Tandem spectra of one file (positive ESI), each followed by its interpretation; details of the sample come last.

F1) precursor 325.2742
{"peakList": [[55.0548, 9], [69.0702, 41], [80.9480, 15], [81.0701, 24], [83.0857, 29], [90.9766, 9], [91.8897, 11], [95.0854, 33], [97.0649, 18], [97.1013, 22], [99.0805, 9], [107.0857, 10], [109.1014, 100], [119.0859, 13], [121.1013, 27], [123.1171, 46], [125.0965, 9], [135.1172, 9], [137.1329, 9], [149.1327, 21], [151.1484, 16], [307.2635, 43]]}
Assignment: Ion formula C20H37O3+; adduct and structure open. (p = 0.99). Retention 335 s.
Peak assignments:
307.2635 C20H35O2+ (loss of H2O)
151.1484 C11H19+
149.1327 C11H17+
137.1329 C10H17+
135.1172 C10H15+
125.0965 C8H13O+
123.1171 C9H15+
119.0859 C9H11+
109.1014 C8H13+
107.0857 C8H11+
99.0805 C6H11O+
97.1013 C7H13+
97.0649 C6H9O+
95.0854 C7H11+
83.0857 C6H11+
81.0701 C6H9+
69.0702 C5H9+
55.0548 C4H7+

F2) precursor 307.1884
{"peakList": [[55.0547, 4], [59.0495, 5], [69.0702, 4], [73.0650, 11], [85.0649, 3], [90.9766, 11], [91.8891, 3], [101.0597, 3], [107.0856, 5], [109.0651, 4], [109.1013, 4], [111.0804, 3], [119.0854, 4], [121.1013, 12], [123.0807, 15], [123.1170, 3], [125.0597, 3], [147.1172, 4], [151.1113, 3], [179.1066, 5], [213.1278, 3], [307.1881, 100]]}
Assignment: Ion formula C16H28NaO4+; adduct and structure open. Another ion of the same compound would help confirm this. (p = 0.91). Retention 272 s.
Peak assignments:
307.1881 C16H28NaO4+ precursor
179.1066 C11H15O2+
151.1113 C10H15O+
147.1172 C11H15+
125.0597 C7H9O2+
123.1170 C9H15+
119.0854 C9H11+
111.0804 C7H11O+
109.1013 C8H13+
109.0651 C7H9O+
107.0856 C8H11+
101.0597 C5H9O2+
85.0649 C5H9O+
73.0650 C4H9O+
69.0702 C5H9+
59.0495 C3H7O+
55.0547 C4H7+

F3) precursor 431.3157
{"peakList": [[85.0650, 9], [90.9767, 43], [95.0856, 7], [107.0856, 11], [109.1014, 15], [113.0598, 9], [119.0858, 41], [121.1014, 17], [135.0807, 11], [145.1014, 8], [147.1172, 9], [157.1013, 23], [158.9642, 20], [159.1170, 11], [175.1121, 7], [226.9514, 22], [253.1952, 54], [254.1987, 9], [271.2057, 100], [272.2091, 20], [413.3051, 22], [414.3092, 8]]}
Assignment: Ion C27H43O4+, likely [M+H]+ of C27H42O4; structure open. Likely class: Steroids and steroid derivatives. (p = 0.95). Retention 332 s.
Peak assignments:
413.3051 C27H41O3+ (loss of H2O)
271.2057 C19H27O+
253.1952 C19H25+
175.1121 C12H15O+
159.1170 C12H15+
157.1013 C12H13+
147.1172 C11H15+
145.1014 C11H13+
135.0807 C9H11O+
119.0858 C9H11+
113.0598 C6H9O2+
109.1014 C8H13+
107.0856 C8H11+
95.0856 C7H11+
85.0650 C5H9O+

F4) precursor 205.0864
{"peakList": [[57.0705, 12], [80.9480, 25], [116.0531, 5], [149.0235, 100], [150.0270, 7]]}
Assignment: Ion formula C12H13O3+; adduct and structure open. (p = 0.96). Retention 347 s.
Structure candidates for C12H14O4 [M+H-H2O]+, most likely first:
Diethyl phthalate, CCOC(=O)c1ccccc1C(=O)OCC: 22%
Monobutyl phthalate, CCCCOC(=O)c1ccccc1C(=O)O: 6%
not listed: 72%
Peak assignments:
149.0235 C8H5O3+ (loss of C4H8)
57.0705 C4H9+

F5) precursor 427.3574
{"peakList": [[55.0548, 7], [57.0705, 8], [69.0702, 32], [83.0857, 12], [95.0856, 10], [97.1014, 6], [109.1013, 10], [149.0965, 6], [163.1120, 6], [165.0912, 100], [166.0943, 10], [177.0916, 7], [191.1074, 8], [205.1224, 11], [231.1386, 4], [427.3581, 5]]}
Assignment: Ion formula C29H47O2+; adduct and structure open. Likely class: Prenol lipids. (p = 0.99). Retention 409 s.
Peak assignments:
427.3581 C29H47O2+ precursor
231.1386 C15H19O2+
205.1224 C13H17O2+
191.1074 C12H15O2+
177.0916 C11H13O2+
165.0912 C10H13O2+
163.1120 C11H15O+
149.0965 C10H13O+
109.1013 C8H13+
97.1014 C7H13+
95.0856 C7H11+
83.0857 C6H11+
69.0702 C5H9+
57.0705 C4H9+
55.0548 C4H7+

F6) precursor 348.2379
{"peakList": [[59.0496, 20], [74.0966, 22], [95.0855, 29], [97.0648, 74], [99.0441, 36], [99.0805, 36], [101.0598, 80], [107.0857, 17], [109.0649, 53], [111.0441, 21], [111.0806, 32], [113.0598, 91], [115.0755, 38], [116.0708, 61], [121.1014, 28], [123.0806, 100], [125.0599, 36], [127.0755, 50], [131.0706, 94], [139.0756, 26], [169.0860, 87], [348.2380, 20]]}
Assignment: Ion formula probably C17H34NO6+. (p = 0.80). Retention 163 s.
Peak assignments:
348.2380 C17H34NO6+ precursor
169.0860 C9H13O3+
139.0756 C8H11O2+
131.0706 C6H11O3+
127.0755 C7H11O2+
125.0599 C7H9O2+
115.0755 C6H11O2+
113.0598 C6H9O2+
111.0806 C7H11O+
111.0441 C6H7O2+
109.0649 C7H9O+
107.0857 C8H11+
101.0598 C5H9O2+
99.0805 C6H11O+
99.0441 C5H7O2+
97.0648 C6H9O+
95.0855 C7H11+
59.0496 C3H7O+

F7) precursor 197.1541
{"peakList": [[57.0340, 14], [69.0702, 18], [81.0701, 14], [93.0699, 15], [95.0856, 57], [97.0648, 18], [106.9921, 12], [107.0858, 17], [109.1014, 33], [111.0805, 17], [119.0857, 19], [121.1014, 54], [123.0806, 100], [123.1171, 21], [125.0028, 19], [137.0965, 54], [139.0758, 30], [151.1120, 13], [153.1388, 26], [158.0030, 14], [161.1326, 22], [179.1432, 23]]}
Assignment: Ion formula C12H21O2+; adduct and structure open. (p = 1.00). Retention 228 s.
Peak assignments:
179.1432 C12H19O+ (loss of H2O)
161.1326 C12H17+ (loss of 2 H2O)
151.1120 C10H15O+ (loss of C2H6O)
139.0758 C8H11O2+ (loss of C4H10)
137.0965 C9H13O+ (loss of C3H8O)
123.1171 C9H15+ (loss of C3H6O2)
119.0857 C9H11+ (loss of C3H10O2)
111.0805 C7H11O+ (loss of C5H10O)
109.1014 C8H13+ (loss of C4H8O2)
107.0858 C8H11+ (loss of C4H10O2)
97.0648 C6H9O+
95.0856 C7H11+
93.0699 C7H9+
81.0701 C6H9+
69.0702 C5H9+
57.0340 C3H5O+

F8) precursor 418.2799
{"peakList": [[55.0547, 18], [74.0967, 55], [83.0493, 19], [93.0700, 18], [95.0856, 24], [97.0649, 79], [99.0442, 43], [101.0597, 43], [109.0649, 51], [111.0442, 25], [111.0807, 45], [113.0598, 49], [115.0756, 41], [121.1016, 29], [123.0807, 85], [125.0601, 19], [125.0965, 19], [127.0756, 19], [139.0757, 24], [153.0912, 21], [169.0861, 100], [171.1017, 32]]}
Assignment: Ion formula C21H40NO7+; adduct and structure open. (p = 0.94). Retention 193 s.
Peak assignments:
171.1017 C9H15O3+
169.0861 C9H13O3+
153.0912 C9H13O2+
139.0757 C8H11O2+
127.0756 C7H11O2+
125.0965 C8H13O+
125.0601 C7H9O2+
115.0756 C6H11O2+
113.0598 C6H9O2+
111.0807 C7H11O+
111.0442 C6H7O2+
109.0649 C7H9O+
101.0597 C5H9O2+
99.0442 C5H7O2+
97.0649 C6H9O+
95.0856 C7H11+
93.0700 C7H9+
83.0493 C5H7O+
55.0547 C4H7+

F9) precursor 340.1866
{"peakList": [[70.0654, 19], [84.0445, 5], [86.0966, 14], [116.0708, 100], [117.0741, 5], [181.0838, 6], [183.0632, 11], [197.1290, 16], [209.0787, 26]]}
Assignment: Ion C16H26N3O5+, likely [M+H]+ of C16H25N3O5; structure open. (p = 0.96). Retention 160 s.
Structure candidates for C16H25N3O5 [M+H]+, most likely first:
CCC(C)C(NC(=O)C1CCC(=O)N1)C(=O)N1CCCC1C(=O)O: 23%
CC(C)CC(NC(=O)C1CCC(=O)N1)C(=O)N1CCCC1C(=O)O: 10%
not listed: 67%
Peak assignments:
197.1290 C10H17N2O2+
183.0632 C7H9N3O3+•
116.0708 C5H10NO2+
86.0966 C5H12N+
84.0445 C4H6NO+
70.0654 C4H8N+

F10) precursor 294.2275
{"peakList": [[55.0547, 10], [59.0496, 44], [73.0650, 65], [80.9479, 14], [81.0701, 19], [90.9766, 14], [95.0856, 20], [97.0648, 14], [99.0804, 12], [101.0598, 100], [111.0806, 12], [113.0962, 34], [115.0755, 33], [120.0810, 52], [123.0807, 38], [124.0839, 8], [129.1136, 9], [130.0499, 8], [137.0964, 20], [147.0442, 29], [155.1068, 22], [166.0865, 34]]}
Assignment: Ion formula C14H32NO5+; adduct and structure open. (p = 0.96). Retention 109 s.
Peak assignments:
155.1068 C9H15O2+
137.0964 C9H13O+
115.0755 C6H11O2+
113.0962 C7H13O+
111.0806 C7H11O+
101.0598 C5H9O2+
99.0804 C6H11O+
97.0648 C6H9O+
95.0856 C7H11+
81.0701 C6H9+
73.0650 C4H9O+
59.0496 C3H7O+
55.0547 C4H7+

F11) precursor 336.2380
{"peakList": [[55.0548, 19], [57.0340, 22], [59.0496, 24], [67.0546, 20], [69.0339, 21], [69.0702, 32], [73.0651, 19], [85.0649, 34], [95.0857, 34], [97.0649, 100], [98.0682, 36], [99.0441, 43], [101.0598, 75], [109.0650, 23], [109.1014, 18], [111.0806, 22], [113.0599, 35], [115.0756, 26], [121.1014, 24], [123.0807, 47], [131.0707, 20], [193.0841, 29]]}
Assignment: Ion C16H34NO6+, likely [M+NH4]+ of C16H30O6; structure open. (p = 0.92). Retention 218 s.
Peak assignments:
131.0707 C6H11O3+
115.0756 C6H11O2+
113.0599 C6H9O2+
111.0806 C7H11O+
109.1014 C8H13+
109.0650 C7H9O+
101.0598 C5H9O2+
99.0441 C5H7O2+
97.0649 C6H9O+
95.0857 C7H11+
85.0649 C5H9O+
73.0651 C4H9O+
69.0702 C5H9+
69.0339 C4H5O+
67.0546 C5H7+
59.0496 C3H7O+
57.0340 C3H5O+
55.0548 C4H7+

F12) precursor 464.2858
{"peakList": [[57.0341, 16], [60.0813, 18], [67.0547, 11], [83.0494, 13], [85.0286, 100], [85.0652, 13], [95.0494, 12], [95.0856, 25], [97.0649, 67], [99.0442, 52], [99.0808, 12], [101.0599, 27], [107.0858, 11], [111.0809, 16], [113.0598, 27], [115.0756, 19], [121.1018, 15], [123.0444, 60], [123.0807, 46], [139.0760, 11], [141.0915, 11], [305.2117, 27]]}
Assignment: Ion formula C22H42NO9+; adduct and structure open. Another ion of the same compound would help confirm this. (p = 0.96). Retention 245 s.
Peak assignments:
305.2117 C19H29O3+
141.0915 C8H13O2+
139.0760 C8H11O2+
123.0444 C7H7O2+
115.0756 C6H11O2+
113.0598 C6H9O2+
111.0809 C7H11O+
107.0858 C8H11+
101.0599 C5H9O2+
99.0808 C6H11O+
99.0442 C5H7O2+
97.0649 C6H9O+
95.0856 C7H11+
95.0494 C6H7O+
85.0652 C5H9O+
85.0286 C4H5O2+
83.0494 C5H7O+
67.0547 C5H7+
60.0813 C3H10N+
57.0341 C3H5O+

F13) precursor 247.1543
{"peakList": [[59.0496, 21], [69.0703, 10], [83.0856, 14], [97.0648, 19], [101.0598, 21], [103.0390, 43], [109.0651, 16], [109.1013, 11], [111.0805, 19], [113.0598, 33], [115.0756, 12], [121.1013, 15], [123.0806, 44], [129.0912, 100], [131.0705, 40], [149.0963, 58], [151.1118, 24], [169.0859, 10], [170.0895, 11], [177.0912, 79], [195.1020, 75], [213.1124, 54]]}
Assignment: Ion C12H23O5+, likely [M+H]+ of C12H22O5; structure open. (p = 0.77). Retention 139 s.
Structure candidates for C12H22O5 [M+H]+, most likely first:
CC1CCCC2(O1)OC(CCO)CC(O)C2O: 10%
not listed: 90%
Peak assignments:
213.1124 C11H17O4+ (loss of CH6O)
195.1020 C11H15O3+ (loss of CH8O2)
177.0912 C11H13O2+ (loss of CH10O3)
169.0859 C9H13O3+ (loss of C3H10O2)
151.1118 C10H15O+ (loss of C2H8O4)
149.0963 C10H13O+ (loss of C2H10O4)
131.0705 C6H11O3+
129.0912 C7H13O2+
115.0756 C6H11O2+
113.0598 C6H9O2+
111.0805 C7H11O+
109.1013 C8H13+
109.0651 C7H9O+
103.0390 C4H7O3+
101.0598 C5H9O2+
97.0648 C6H9O+
83.0856 C6H11+
69.0703 C5H9+
59.0496 C3H7O+

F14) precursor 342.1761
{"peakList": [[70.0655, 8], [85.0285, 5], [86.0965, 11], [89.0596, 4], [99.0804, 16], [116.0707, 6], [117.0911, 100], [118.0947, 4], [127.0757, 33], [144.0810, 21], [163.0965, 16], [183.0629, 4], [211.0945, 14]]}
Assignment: Ion formula C13H28NO9+; adduct and structure open. Likely class: Fatty Acyls. (p = 0.99). Retention 118 s.
Peak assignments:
163.0965 C7H15O4+
127.0757 C7H11O2+
117.0911 C6H13O2+
99.0804 C6H11O+
89.0596 C4H9O2+
85.0285 C4H5O2+

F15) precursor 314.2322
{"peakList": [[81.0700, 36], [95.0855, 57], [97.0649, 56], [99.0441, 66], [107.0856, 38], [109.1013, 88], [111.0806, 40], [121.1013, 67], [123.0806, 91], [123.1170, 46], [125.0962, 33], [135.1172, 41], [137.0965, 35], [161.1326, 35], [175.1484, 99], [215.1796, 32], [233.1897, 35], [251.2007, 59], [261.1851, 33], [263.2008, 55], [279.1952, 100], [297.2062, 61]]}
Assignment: Ion C17H32NO4+, likely [M+NH4]+ of C17H28O4; structure open. (p = 0.99). Retention 259 s.
Structure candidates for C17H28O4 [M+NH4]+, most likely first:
10-Deoxymethynolide, CCC1OC(=O)C(C)C(O)C(C)CC(C)C(=O)C=CC1C: 10%
not listed: 90%
Peak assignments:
297.2062 C17H29O4+ (loss of NH3)
279.1952 C17H27O3+ (loss of H2O + NH3)
261.1851 C17H25O2+ (loss of 2 H2O + NH3)
251.2007 C16H27O2+ (loss of CH5NO2)
233.1897 C16H25O+ (loss of CH7NO3)
215.1796 C16H23+ (loss of CH9NO4)
161.1326 C12H17+
137.0965 C9H13O+
135.1172 C10H15+
125.0962 C8H13O+
123.1170 C9H15+
111.0806 C7H11O+
109.1013 C8H13+
107.0856 C8H11+
99.0441 C5H7O2+
97.0649 C6H9O+
95.0855 C7H11+
81.0700 C6H9+

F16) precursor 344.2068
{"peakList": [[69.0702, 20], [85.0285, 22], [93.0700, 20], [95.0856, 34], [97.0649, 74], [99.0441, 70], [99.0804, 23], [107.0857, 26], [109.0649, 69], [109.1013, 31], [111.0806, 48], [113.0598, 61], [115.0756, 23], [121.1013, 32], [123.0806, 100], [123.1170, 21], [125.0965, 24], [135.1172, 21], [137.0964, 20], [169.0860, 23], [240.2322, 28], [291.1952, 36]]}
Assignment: Ion formula probably C17H30NO6+. (p = 0.73). Retention 253 s.
Peak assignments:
169.0860 C9H13O3+
137.0964 C9H13O+
135.1172 C10H15+
125.0965 C8H13O+
123.1170 C9H15+
115.0756 C6H11O2+
113.0598 C6H9O2+
111.0806 C7H11O+
109.1013 C8H13+
109.0649 C7H9O+
107.0857 C8H11+
99.0804 C6H11O+
99.0441 C5H7O2+
97.0649 C6H9O+
95.0856 C7H11+
93.0700 C7H9+
85.0285 C4H5O2+
69.0702 C5H9+

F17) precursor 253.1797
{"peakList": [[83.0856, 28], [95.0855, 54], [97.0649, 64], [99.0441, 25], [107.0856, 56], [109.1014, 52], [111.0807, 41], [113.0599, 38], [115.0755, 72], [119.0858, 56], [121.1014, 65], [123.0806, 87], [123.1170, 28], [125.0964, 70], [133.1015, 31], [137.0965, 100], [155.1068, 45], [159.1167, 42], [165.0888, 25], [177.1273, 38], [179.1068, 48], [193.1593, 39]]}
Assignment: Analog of Nootkatone (C=C(C)C1CCC2=CC(=O)CC(C)C2(C)C1); mass difference +34.0055, +H2O2. Likely C15H24O3, observed as [M+H]+. Treat the relationship as a lead only. Retention 218 s.
Peak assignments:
179.1068 C11H15O2+ (loss of C4H10O)
177.1273 C12H17O+ (loss of C3H8O2)
159.1167 C12H15+ (loss of C3H10O3)
155.1068 C9H15O2+ (loss of C6H10O)
137.0965 C9H13O+
133.1015 C10H13+
125.0964 C8H13O+
123.1170 C9H15+
119.0858 C9H11+
115.0755 C6H11O2+
113.0599 C6H9O2+
111.0807 C7H11O+
109.1014 C8H13+
107.0856 C8H11+
97.0649 C6H9O+
95.0855 C7H11+
83.0856 C6H11+

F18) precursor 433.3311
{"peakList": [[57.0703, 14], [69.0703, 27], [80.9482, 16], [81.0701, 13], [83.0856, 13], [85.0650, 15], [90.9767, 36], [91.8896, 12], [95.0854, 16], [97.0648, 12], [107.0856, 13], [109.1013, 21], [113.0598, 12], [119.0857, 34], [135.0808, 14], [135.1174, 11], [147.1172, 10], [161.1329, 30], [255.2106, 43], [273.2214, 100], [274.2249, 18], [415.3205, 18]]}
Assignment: Ion C27H45O4+, likely [M+H]+ of C27H44O4; structure open. (p = 0.93). Retention 344 s.
Structure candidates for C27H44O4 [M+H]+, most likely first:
Barbourgenin, CC1C2C(CC3C4CCC5CC(O)CCC5(C)C4CCC32C)OC12CCC(CO)CO2: 6%
CC1COC(C2(O)OC3CC4C5CCC6CC(O)CCC6(C)C5CCC4(C)C3C2C)C1: 5%
not listed: 89%
Peak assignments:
415.3205 C27H43O3+ (loss of H2O)
273.2214 C19H29O+
255.2106 C19H27+
161.1329 C12H17+
147.1172 C11H15+
135.1174 C10H15+
135.0808 C9H11O+
119.0857 C9H11+
113.0598 C6H9O2+
109.1013 C8H13+
107.0856 C8H11+
97.0648 C6H9O+
95.0854 C7H11+
85.0650 C5H9O+
83.0856 C6H11+
81.0701 C6H9+
69.0703 C5H9+
57.0703 C4H9+

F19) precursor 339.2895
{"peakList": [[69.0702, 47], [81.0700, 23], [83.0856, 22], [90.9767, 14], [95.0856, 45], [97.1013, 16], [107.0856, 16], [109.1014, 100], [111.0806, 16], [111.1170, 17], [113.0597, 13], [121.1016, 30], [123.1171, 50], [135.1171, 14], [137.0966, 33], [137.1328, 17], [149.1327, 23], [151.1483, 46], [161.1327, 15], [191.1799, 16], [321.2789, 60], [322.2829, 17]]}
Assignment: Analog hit: FA 18:2 | [M+H]+ | delta +58.0419 | +C3H6O. Ion C21H39O3+, neutral C21H38O3. The link is tentative. Retention 362 s.
Peak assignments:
321.2789 C21H37O2+ (loss of H2O)
161.1327 C12H17+
151.1483 C11H19+
149.1327 C11H17+
137.1328 C10H17+
137.0966 C9H13O+
135.1171 C10H15+
123.1171 C9H15+
111.1170 C8H15+
111.0806 C7H11O+
109.1014 C8H13+
107.0856 C8H11+
97.1013 C7H13+
95.0856 C7H11+
83.0856 C6H11+
81.0700 C6H9+
69.0702 C5H9+

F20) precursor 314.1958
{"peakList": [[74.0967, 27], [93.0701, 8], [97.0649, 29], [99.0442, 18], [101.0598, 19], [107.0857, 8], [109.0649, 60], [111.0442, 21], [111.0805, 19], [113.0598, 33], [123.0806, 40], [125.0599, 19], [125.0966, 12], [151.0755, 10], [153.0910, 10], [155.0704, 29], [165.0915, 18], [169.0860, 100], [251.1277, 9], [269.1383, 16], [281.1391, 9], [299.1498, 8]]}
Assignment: Ion formula C16H28NO5+; adduct and structure open. (p = 0.94). Retention 176 s.
Peak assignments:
269.1383 C14H21O5+ (loss of C2H7N)
251.1277 C14H19O4+ (loss of C2H9NO)
169.0860 C9H13O3+
165.0915 C10H13O2+
155.0704 C8H11O3+
153.0910 C9H13O2+
151.0755 C9H11O2+
125.0966 C8H13O+
125.0599 C7H9O2+
113.0598 C6H9O2+
111.0805 C7H11O+
111.0442 C6H7O2+
109.0649 C7H9O+
107.0857 C8H11+
101.0598 C5H9O2+
99.0442 C5H7O2+
97.0649 C6H9O+
93.0701 C7H9+

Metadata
Source: Mus musculus
MS platform: Q Exactive
Treatment: mono-colonized with Lachnospiraceae sp
Material: feces
Project: Mono-Colonized GF Reporter Mice
